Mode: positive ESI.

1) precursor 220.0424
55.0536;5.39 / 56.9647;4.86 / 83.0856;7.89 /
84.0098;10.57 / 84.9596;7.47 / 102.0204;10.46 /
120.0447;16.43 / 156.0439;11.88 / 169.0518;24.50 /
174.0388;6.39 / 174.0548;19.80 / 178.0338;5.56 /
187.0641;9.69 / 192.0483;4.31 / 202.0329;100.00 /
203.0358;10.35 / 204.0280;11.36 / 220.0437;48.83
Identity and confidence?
Likely formula C11H9NO2S ([M+H]+, ion C11H10NO2S+). RT 21.7 min.
Structure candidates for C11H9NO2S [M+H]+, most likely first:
  0.05 1-(4-hydroxy-2-sulfanylidene-1H-quinolin-3-yl)ethanone, CC(=O)c1c(O)c2ccccc2[nH]c1=S
  0.05 O=c1c2c([nH]c3ccccc13)SCC2O (in silico)
  0.90 other
Assigned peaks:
  120.0447 C7H6NO+ (C4H4OS lost)
  156.0439 C10H6NO+ (CH4OS lost)
  169.0518 C11H7NO+•
  174.0548 C10H8NO2+ (CH2S lost)
  192.0483 C10H10NOS+ (CO lost)
  202.0329 C11H8NOS+ (H2O lost)
  220.0437 C11H10NO2S+ precursor

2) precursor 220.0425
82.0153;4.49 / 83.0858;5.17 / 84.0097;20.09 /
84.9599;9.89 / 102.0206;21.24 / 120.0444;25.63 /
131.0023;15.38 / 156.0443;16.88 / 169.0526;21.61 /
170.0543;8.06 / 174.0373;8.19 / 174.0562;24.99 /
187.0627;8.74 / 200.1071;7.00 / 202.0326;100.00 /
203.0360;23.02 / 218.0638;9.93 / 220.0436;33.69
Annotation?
Likely formula C11H9NO2S ([M+H]+, ion C11H10NO2S+). RT 21.7 min.
Structure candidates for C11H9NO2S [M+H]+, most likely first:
  0.05 1-(4-hydroxy-2-sulfanylidene-1H-quinolin-3-yl)ethanone, CC(=O)c1c(O)c2ccccc2[nH]c1=S
  0.05 O=c1c2c([nH]c3ccccc13)SCC2O (in silico)
  0.90 other
Assigned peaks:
  120.0444 C7H6NO+ (C4H4OS lost)
  156.0443 C10H6NO+ (CH4OS lost)
  169.0526 C11H7NO+•
  174.0373 C10H8NS+ (CH2O2 lost)
  174.0562 C10H8NO2+ (CH2S lost)
  202.0326 C11H8NOS+ (H2O lost)
  220.0436 C11H10NO2S+ precursor

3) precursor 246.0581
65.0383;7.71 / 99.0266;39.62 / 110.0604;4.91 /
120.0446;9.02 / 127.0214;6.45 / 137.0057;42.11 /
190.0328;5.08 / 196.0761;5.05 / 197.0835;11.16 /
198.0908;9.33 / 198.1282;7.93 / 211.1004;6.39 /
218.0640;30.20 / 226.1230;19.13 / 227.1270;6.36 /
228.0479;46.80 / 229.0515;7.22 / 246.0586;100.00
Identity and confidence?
Likely formula C13H11NO2S ([M+H]+, ion C13H12NO2S+). RT 21.7 min.
Assigned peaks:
  65.0383 C5H5+
  99.0266 C5H7S+
  110.0604 C6H8NO+
  120.0446 C7H6NO+
  127.0214 C6H7OS+
  137.0057 C7H5OS+
  190.0328 C10H8NOS+ (C3H4O lost)
  196.0761 C13H10NO+ (H2OS lost)
  197.0835 C13H11NO+•
  198.0908 C13H12NO+ (OS lost)
  218.0640 C12H12NOS+ (CO lost)
  228.0479 C13H10NOS+ (H2O lost)
  246.0586 C13H12NO2S+ precursor

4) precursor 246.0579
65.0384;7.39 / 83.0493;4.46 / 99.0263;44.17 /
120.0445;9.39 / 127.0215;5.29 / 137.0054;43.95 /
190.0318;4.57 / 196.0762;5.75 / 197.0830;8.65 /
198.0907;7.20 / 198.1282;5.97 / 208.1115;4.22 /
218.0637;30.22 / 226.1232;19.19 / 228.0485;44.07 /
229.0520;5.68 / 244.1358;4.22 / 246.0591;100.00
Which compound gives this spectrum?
Likely formula C13H11NO2S ([M+H]+, ion C13H12NO2S+). RT 21.8 min.
Assigned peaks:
  65.0384 C5H5+
  83.0493 C5H7O+
  99.0263 C5H7S+
  120.0445 C7H6NO+
  127.0215 C6H7OS+
  137.0054 C7H5OS+
  190.0318 C10H8NOS+ (C3H4O lost)
  196.0762 C13H10NO+ (H2OS lost)
  197.0830 C13H11NO+•
  198.0907 C13H12NO+ (OS lost)
  218.0637 C12H12NOS+ (CO lost)
  228.0485 C13H10NOS+ (H2O lost)
  246.0591 C13H12NO2S+ precursor

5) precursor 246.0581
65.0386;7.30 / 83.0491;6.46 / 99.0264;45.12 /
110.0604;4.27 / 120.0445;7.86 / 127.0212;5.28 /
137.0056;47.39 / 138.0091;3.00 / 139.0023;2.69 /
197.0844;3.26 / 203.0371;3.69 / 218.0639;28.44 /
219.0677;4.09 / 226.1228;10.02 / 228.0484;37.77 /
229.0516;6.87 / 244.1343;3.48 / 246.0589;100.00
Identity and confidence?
Likely formula C13H11NO2S ([M+H]+, ion C13H12NO2S+). RT 21.8 min.
Assigned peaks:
  65.0386 C5H5+
  83.0491 C5H7O+
  99.0264 C5H7S+
  110.0604 C6H8NO+
  120.0445 C7H6NO+
  127.0212 C6H7OS+
  137.0056 C7H5OS+
  218.0639 C12H12NOS+ (CO lost)
  228.0484 C13H10NOS+ (H2O lost)
  246.0589 C13H12NO2S+ precursor

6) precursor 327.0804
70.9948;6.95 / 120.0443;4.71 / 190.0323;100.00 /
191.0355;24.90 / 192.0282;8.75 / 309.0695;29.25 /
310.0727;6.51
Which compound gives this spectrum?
Likely formula C17H14N2O3S ([M+H]+, ion C17H15N2O3S+). RT 21.9 min.
Assigned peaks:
  70.9948 C3H3S+
  120.0443 C7H6NO+
  190.0323 C10H8NOS+
  309.0695 C17H13N2O2S+ (H2O lost)

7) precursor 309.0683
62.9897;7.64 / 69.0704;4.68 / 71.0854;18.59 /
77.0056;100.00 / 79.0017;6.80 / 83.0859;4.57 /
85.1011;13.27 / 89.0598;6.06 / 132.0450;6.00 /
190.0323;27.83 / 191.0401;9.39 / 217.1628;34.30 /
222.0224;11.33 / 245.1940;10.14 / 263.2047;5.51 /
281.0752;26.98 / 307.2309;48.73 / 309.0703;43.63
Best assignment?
The ion is C17H13N2O2S+. This ion alone may not settle the call. RT 21.9 min.
Assigned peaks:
  62.9897 CH3OS+
  77.0056 C2H5OS+
  132.0450 C8H6NO+
  190.0323 C10H8NOS+
  281.0752 C16H13N2OS+ (CO lost)
  309.0703 C17H13N2O2S+ precursor

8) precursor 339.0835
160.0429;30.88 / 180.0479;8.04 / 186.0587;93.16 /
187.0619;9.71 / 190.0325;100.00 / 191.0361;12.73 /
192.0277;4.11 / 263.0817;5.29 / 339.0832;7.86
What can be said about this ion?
Level 3: C15H18N2O3S2 | [M+H]+ | Pyochelin Methyl Ester or isomer | COC(=O)C1CSC(C2CSC(c3ccccc3O)=N2)N1C. Compound class: Organic acids and derivatives / Carboxylic acids and derivatives. RT 22.4 min.
Assigned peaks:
  160.0429 C6H10NO2S+
  180.0479 C9H10NOS+
  186.0587 C8H12NO2S+
  190.0325 C10H8NOS+
  339.0832 C15H19N2O3S2+ precursor

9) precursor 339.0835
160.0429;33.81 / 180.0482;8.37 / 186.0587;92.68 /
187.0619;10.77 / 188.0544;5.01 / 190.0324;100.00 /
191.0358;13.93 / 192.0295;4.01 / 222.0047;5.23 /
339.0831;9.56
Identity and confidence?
Formula C15H18N2O3S2, ion [M+H]+. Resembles Pyochelin Methyl Ester (COC(=O)C1CSC(C2CSC(c3ccccc3O)=N2)N1C) but not peak for peak; possibly an isomer. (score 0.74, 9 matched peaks). RT 22.4 min.
Assigned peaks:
  160.0429 C6H10NO2S+
  180.0482 C9H10NOS+
  186.0587 C8H12NO2S+
  190.0324 C10H8NOS+
  222.0047 C10H8NOS2+
  339.0831 C15H19N2O3S2+ precursor

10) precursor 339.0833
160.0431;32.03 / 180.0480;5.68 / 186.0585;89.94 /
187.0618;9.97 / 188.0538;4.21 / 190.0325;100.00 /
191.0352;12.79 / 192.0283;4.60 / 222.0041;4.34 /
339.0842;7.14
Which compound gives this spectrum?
C15H18N2O3S2, [M+H]+: Pyochelin Methyl Ester or an isomer (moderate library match). COC(=O)C1CSC(C2CSC(c3ccccc3O)=N2)N1C. Compound class: Organic acids and derivatives / Carboxylic acids and derivatives. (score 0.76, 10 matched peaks). RT 22.4 min.
Assigned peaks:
  160.0431 C6H10NO2S+
  180.0480 C9H10NOS+
  186.0585 C8H12NO2S+
  190.0325 C10H8NOS+
  222.0041 C10H8NOS2+
  339.0842 C15H19N2O3S2+ precursor

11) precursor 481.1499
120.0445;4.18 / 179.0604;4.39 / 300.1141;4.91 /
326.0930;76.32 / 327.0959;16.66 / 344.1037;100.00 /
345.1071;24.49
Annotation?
No confident match or formula. RT 22.5 min.

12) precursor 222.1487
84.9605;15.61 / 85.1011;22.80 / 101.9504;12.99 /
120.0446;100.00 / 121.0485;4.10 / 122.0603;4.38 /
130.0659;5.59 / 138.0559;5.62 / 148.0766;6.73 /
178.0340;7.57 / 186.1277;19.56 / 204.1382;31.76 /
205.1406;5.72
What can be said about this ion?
The ion is C13H20NO2+. RT 22.7 min.
Assigned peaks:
  85.1011 C6H13+
  120.0446 C7H6NO+
  122.0603 C7H8NO+
  138.0559 C7H8NO2+ (C6H12 lost)
  148.0766 C9H10NO+ (C4H10O lost)
  186.1277 C13H16N+ (2 H2O lost)
  204.1382 C13H18NO+ (H2O lost)

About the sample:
Organism or sample type: Pseudomonas protegens
Mass spectrometer: maXis
Preparation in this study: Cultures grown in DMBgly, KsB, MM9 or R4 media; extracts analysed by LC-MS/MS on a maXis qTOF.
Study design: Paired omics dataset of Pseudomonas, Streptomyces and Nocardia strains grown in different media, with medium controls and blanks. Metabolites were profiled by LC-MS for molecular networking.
Strain: Pf5
Medium: DMBgly
Data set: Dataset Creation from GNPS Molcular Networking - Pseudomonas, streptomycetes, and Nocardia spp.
Keywords: paired omics, Pseudomonas, Nocardia, Streptomycetes
Repository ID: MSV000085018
